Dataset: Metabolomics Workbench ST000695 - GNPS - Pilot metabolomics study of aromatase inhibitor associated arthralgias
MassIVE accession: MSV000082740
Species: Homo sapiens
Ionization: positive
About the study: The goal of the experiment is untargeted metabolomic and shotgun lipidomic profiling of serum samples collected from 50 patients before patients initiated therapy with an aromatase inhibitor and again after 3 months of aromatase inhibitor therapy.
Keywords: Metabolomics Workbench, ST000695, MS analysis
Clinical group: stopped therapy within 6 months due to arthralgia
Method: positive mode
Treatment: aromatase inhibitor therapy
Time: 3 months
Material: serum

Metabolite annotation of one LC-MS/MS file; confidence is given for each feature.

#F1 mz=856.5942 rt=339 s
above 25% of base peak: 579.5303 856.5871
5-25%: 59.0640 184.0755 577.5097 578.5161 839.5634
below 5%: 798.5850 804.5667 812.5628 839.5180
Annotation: Level 4: C43H87NO13P+.
Peak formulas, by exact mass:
  856.5871 = precursor
  839.5634 = C43H84O13P+ loss of NH3
  812.5628 = C41H83NO12P+ loss of C2H4O
  578.5161 = C36H68NO4+
  577.5097 = C36H67NO4+•
  184.0755 = C12H10NO+

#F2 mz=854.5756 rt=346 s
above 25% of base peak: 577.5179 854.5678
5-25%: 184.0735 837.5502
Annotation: Precursor ion composition C43H85NO13P+; no structure assigned.
Peak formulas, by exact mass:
  854.5678 = precursor
  837.5502 = C43H82O13P+ loss of NH3
  577.5179 = C37H69O4+
  184.0735 = C5H15NO4P+

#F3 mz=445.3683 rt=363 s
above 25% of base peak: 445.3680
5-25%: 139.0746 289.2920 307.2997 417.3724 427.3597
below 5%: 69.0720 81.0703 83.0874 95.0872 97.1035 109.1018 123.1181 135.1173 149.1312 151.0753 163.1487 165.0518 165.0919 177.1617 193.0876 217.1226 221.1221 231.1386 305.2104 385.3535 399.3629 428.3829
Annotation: Ion formula C29H49O3+; adduct and structure open. Confidence 0.98.
Peak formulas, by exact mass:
  445.3680 = precursor
  427.3597 = C29H47O2+ loss of H2O
  417.3724 = C28H49O2+ loss of CO
  399.3629 = C28H47O+ loss of CH2O2
  307.2997 = C21H39O+ loss of C8H10O2
  305.2104 = C19H29O3+ loss of C10H20
  231.1386 = C15H19O2+
  217.1226 = C14H17O2+
  193.0876 = C11H13O3+
  165.0919 = C10H13O2+
  163.1487 = C12H19+
  151.0753 = C9H11O2+
  139.0746 = C8H11O2+
  135.1173 = C10H15+
  123.1181 = C9H15+
  109.1018 = C8H13+
  81.0703 = C6H9+

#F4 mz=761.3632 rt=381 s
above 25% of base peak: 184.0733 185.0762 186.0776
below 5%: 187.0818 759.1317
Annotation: Unknown.

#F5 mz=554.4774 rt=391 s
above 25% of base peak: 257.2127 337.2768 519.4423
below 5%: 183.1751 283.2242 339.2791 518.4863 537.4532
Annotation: Lipid: DG 12:0_18:2 (C33H60O5, [M+NH4]+).
Peak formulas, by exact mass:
  537.4532 = C33H61O5+ loss of NH3
  519.4423 = C33H59O4+ loss of H2O + NH3
  257.2127 = C15H29O3+

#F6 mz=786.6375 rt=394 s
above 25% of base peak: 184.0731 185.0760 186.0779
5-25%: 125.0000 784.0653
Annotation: Formula only (level 4): ion C45H89NO7P+; adduct uncertain.
Peak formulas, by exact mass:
  184.0731 = C5H15NO4P+
  125.0000 = C2H6O4P+

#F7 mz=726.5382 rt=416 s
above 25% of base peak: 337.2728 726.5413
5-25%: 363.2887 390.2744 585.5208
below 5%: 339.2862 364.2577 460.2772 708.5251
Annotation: Ion formula C41H77NO7P+; adduct and structure open. Class: Glycerophospholipids. Confidence 0.99.
Peak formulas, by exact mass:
  726.5413 = precursor
  390.2744 = C24H38O4+•
  363.2887 = C23H39O3+
  337.2728 = C21H37O3+

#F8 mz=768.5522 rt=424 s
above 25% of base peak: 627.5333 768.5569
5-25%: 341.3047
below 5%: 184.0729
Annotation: Ion formula C43H79NO8P+; adduct and structure open. Class: Glycerophospholipids. Confidence 0.99.
Peak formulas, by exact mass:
  768.5569 = precursor
  627.5333 = C41H71O4+ loss of C2H8NO4P
  341.3047 = C21H41O3+
  184.0729 = C5H15NO4P+
